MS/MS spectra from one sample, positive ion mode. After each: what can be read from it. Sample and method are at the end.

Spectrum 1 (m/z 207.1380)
High, above 30% of base peak: [71.0498 [C4H7O+] 84.9602 99.0445 [C5H7O2+] 99.0809 [C6H11O+] 105.0702 [C8H9+] 107.0859 [C8H11+] 119.0857 [C9H11+ loss of C4H8O2] 131.0856 [C10H11+ loss of C3H8O2] 133.1012 [C10H13+ loss of C3H6O2] 149.0962 [C10H13O+ loss of C3H6O] 151.1117 [C10H15O+ loss of C3H4O] 207.1378 [precursor]]
Mid, 5-30%: [81.0705 [C6H9+] 85.0654 [C5H9O+] 93.0704 [C7H9+] 95.0859 [C7H11+] 109.0653 [C7H9O+ loss of C6H10O] 121.1014 [C9H13+ loss of C4H6O2] 123.0806 [C8H11O+ loss of C5H8O] 125.0961 [C8H13O+ loss of C5H6O] 125.9863 127.0756 [C7H11O2+ loss of C6H8] 143.9969 149.1326 [C11H17+ loss of C2H2O2] 153.0908 [C9H13O2+ loss of C4H6] 173.1325 189.1276 [C13H17O+ loss of H2O] 191.1431]
Result: Ion formula C13H19O2+; adduct and structure open. (p = 1.00). Retention 2.5 min.

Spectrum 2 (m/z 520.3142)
High, above 30% of base peak: [70.0658 [C4H8N+] 86.0970 [C5H12N+] 98.0604 [C5H8NO+] 126.0550 [C6H8NO2+] 183.1494 [C10H19N2O+]]
Mid, 5-30%: [54.9416 57.0343 [C3H5O+] 59.0840 62.8985 72.0816 [C4H10N+] 84.0451 [C4H6NO+] 116.0709 [C5H10NO2+] 167.1176 [C9H15N2O+] 188.8018 195.1129 [C10H15N2O2+] 211.0966 [C11H15O4+] 211.1445 [C11H19N2O2+] 229.1548 [C11H21N2O3+] 238.9401 308.1960 326.2076 [C16H28N3O4+] 416.6548 422.0112 423.2606 [C21H35N4O5+ loss of C5H7NO] 520.3138 [precursor]]
Result: C26H42N5O6+; most likely C26H41N5O6 as [M+H]+. No structure assigned. Likely class: Polypeptides. (p = 0.98). Retention 2.6 min.
Structure candidates for C26H41N5O6 [M+H]+, most likely first: CC(C)CC(NC(=O)C1CCCN1C(=O)C1CCCN1C(=O)C1CCCN1)C(=O)N1CCCC1C(=O)O (in silico), p=0.11; not listed, p=0.89

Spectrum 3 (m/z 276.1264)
High, above 30% of base peak: [93.0704 [C7H9+] 95.0860 [C7H11+] 113.0963 [C7H13O+] 276.1262 [precursor]]
Mid, 5-30%: [69.0706 [C5H9+] 76.0222 [C2H6NS+] 79.0548 [C6H7+] 81.0705 [C6H9+] 85.1017 [C6H13+] 86.0064 [C3H4NS+] 97.0111 [C5H5S+] 97.0653 [C6H9O+] 107.0859 [C8H11+] 109.1015 [C8H13+] 121.1014 [C9H13+] 122.0272 [C3H8NO2S+] 125.0962 [C8H13O+] 132.0114 [C4H6NO2S+] 139.1117 [C9H15O+] 154.1225 [C9H16NO+] 157.1223 [C9H17O2+] 172.1333 [C9H18NO2+] 181.0859 [C10H13O3+ loss of C2H9NOS] 195.0837 [C11H15OS+ loss of CH7NO3] 212.1103 [C11H18NOS+ loss of CH2O2 + H2O] 212.1644 [C12H22NO2+ loss of O2S] 230.1209 [C11H20NO2S+ loss of CH2O2] 258.1156 [C12H20NO3S+ loss of H2O]]
Result: Ion formula C12H22NO4S+; adduct and structure open. (p = 0.98). Retention 2.7 min.

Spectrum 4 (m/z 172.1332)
High, above 30% of base peak: [67.0549 [C5H7+] 109.1015 [C8H13+ loss of CH5NO2]]
Mid, 5-30%: [83.0861 [C6H11+ loss of C3H7NO2] 95.0860 [C7H11+ loss of C2H7NO2] 100.1125 110.1048 119.0857 [C9H11+ loss of 2 H2O + NH3] 130.9665 137.0961 [C9H13O+ loss of H2O + NH3] 148.9770 155.1066 [C9H15O2+ loss of NH3]]
Low, below 5%: [55.0550 57.0342 59.0499 68.0583 69.0705 71.0498 81.0705 [C6H9+ loss of C3H9NO2] 85.0654 91.0547 93.0704 107.0859 107.9507 111.0807 [C7H11O+ loss of C2H7NO] 128.1435 142.1465 156.1098 172.1331 [precursor]]
Result: C9H18NO2+; most likely C9H14O2 as [M+NH4]+. No structure assigned. (p = 0.95). Retention 2.5 min.

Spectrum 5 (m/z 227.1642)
High, above 30% of base peak: [123.0806 [C8H11O+] 133.1012 [C10H13+ loss of C3H10O3] 151.1117 [C10H15O+ loss of C3H8O2] 209.1536 [C13H21O2+ loss of H2O]]
Mid, 5-30%: [71.0498 [C4H7O+] 81.0704 [C6H9+] 85.0654 [C5H9O+] 93.0703 [C7H9+] 95.0859 [C7H11+] 99.0445 [C5H7O2+] 99.0809 [C6H11O+] 107.0858 [C8H11+] 109.1014 [C8H13+] 119.0858 [C9H11+] 121.1014 [C9H13+] 123.1170 [C9H15+] 127.0754 [C7H11O2+] 127.1119 [C8H15O+] 131.0855 [C10H11+ loss of C3H12O3] 135.0805 141.0910 [C8H13O2+ loss of C5H10O] 149.1326 [C11H17+ loss of C2H6O3] 153.0909 [C9H13O2+ loss of C4H10O] 163.9403 167.1431 [C11H19O+ loss of C2H4O2] 173.1325 [C13H17+ loss of 3 H2O] 191.1430 [C13H19O+ loss of 2 H2O] 210.1571]
Result: C13H23O3+; most likely C13H22O3 as [M+H]+. No structure assigned. (p = 0.99). Retention 2.7 min.

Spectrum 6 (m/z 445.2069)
High, above 30% of base peak: [265.1432 [C15H21O4+]]
Mid, 5-30%: [86.0970 89.0602 111.0444 [C6H7O2+] 119.0857 [C9H11+] 147.0804 [C10H11O+] 159.1170 [C12H15+] 173.1325 [C13H17+] 175.0757 [C11H11O2+] 189.0911 [C12H13O2+] 193.0859 [C11H13O3+] 199.1115 [C14H15O+] 211.1118 [C15H15O+] 217.1225 [C14H17O2+] 229.1222 [C15H17O2+] 247.1326 [C15H19O3+] 266.1465]
Low, below 5%: [85.0290 [C4H5O2+] 95.0496 [C6H7O+] 103.0392 121.1013 123.0805 [C8H11O+] 131.0855 [C10H11+] 133.0648 [C9H9O+] 159.0807 [C11H11O+] 187.1119 [C13H15O+] 201.1273 [C14H17O+] 248.1363]
Result: Level 3: C21H32O10 | [M+H]+ | CC(C=CC1(O)C2(C)COC1(C)CC(OC1OC(CO)C(O)C(O)C1O)C2)=CC(=O)O or isomer. Retention 2.5 min.

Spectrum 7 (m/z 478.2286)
High, above 30% of base peak: [69.0341 [C4H5O+] 85.0289 [C4H5O2+] 87.0447 [C4H7O2+] 97.0288 [C5H5O2+] 107.0495 [C7H7O+] 115.0392 [C5H7O3+] 129.1024 133.0496 [C5H9O4+]]
Mid, 5-30%: [60.0452 70.0658 84.0451 84.0814 86.0970 89.0601 [C4H9O2+] 91.8881 102.0555 133.0450 137.0598 [C8H9O2+] 145.0497 [C6H9O4+] 149.0599 [C9H9O2+] 149.0963 [C10H13O+] 150.0762 [C5H12NO4+] 169.0859 [C9H13O3+] 173.0961 [C12H13O+] 191.1066 [C12H15O2+] 203.0705 [C12H11O3+] 233.1173 [C14H17O3+] 245.1172 [C15H17O3+]]
Result: Ion formula C21H36NO11+; adduct and structure open. Likely class: Fatty Acyls. (p = 1.00). Retention 2.6 min.

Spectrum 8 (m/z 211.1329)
High, above 30% of base peak: [85.0653 [C5H9O+] 99.0445 [C5H7O2+] 101.0601 [C5H9O2+] 113.0600 [C6H9O2+ loss of C6H10O] 133.1013 [C10H13+ loss of C2H6O3] 175.1118 [C12H15O+ loss of 2 H2O] 193.1224 [C12H17O2+ loss of H2O] 194.1153]
Mid, 5-30%: [55.0550 [C4H7+] 67.0550 [C5H7+] 71.0498 [C4H7O+] 79.0549 [C6H7+] 81.0705 [C6H9+] 83.0498 [C5H7O+] 93.0704 [C7H9+] 95.0860 [C7H11+] 105.0702 [C8H9+] 107.0859 [C8H11+] 109.0650 [C7H9O+] 119.0858 [C9H11+ loss of C3H8O3] 125.0599 [C7H9O2+ loss of C5H10O] 128.9509 135.0806 [C9H11O+ loss of C3H8O2] 147.1168 [C11H15+ loss of CH2O2 + H2O] 151.1117 [C10H15O+ loss of C2H4O2] 153.0910 [C9H13O2+ loss of C3H6O] 157.1012 [C12H13+ loss of 3 H2O] 165.1276 [C11H17O+ loss of CH2O2]]
Result: Ion formula C12H19O3+; adduct and structure open. (p = 1.00). Retention 2.6 min.

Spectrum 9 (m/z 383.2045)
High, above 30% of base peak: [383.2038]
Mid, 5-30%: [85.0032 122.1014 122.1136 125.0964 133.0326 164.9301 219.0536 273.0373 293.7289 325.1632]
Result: Unknown. Retention 2.7 min.

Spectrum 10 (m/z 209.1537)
High, above 30% of base peak: [71.0498 [C4H7O+] 93.0704 [C7H9+] 99.0445 [C5H7O2+] 99.0809 [C6H11O+] 123.0806 [C8H11O+ loss of C5H10O] 133.1012 [C10H13+ loss of C3H8O2] 151.1117 [C10H15O+ loss of C3H6O] 153.0910 [C9H13O2+ loss of C4H8]]
Mid, 5-30%: [69.0342 [C4H5O+] 81.0705 [C6H9+] 85.0653 [C5H9O+] 95.0497 [C6H7O+] 95.0860 [C7H11+] 105.0702 [C8H9+] 107.0858 [C8H11+] 109.0651 [C7H9O+] 109.1015 [C8H13+] 111.0809 [C7H11O+ loss of C6H10O] 119.0857 [C9H11+ loss of C4H10O2] 121.1014 [C9H13+ loss of C4H8O2] 125.0962 [C8H13O+ loss of C5H8O] 131.0855 [C10H11+ loss of C3H10O2] 135.0806 [C9H11O+ loss of C4H10O] 149.0598 149.1324 [C11H17+ loss of C2H4O2] 167.1430 [C11H19O+ loss of C2H2O] 173.1326 [C13H17+ loss of 2 H2O] 209.1536 [precursor]]
Result: Ion formula C13H21O2+; adduct and structure open. (p = 1.00). Retention 2.7 min.

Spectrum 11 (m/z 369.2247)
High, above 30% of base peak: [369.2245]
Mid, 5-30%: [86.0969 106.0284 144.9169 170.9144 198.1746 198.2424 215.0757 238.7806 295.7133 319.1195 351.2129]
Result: Unknown. Retention 2.6 min.

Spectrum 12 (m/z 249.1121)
High, above 30% of base peak: [249.1121 [precursor]]
Mid, 5-30%: [71.0498 [C4H7O+] 85.0653 [C5H9O+] 91.8886 95.0860 [C7H11+] 99.0445 [C5H7O2+] 109.0649 [C7H9O+] 123.0808 [C8H11O+] 129.0701 [C10H9+] 131.0857 [C10H11+] 145.1011 [C11H13+] 157.0651 [C11H9O+ loss of C3H8O3] 159.0805 [C11H11O+ loss of C3H6O3] 159.1016 161.0961 [C11H13O+ loss of C3H4O3] 171.0807 [C12H11O+ loss of C2H6O3] 187.0751 [C12H11O2+ loss of C2H6O2] 189.0911 [C12H13O2+ loss of C2H4O2] 204.0781 [C12H12O3+•] 215.1276 216.0778 [C13H12O3+•]]
Low, below 5%: [82.9888 103.0394 [C4H7O3+] 141.0911 [C8H13O2+] 145.0649 [C10H9O+] 149.0963 [C10H13O+] 171.1169 [C13H15+ loss of CH2O4] 231.1015 [C14H15O3+ loss of H2O]]
Result: Ion formula C14H17O4+; adduct and structure open. (p = 0.99). Retention 2.7 min.

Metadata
Organism: Homo sapiens
Mass spectrometer: Q Exactive
Study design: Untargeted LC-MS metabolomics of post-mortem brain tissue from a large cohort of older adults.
Material: brain tissue
Data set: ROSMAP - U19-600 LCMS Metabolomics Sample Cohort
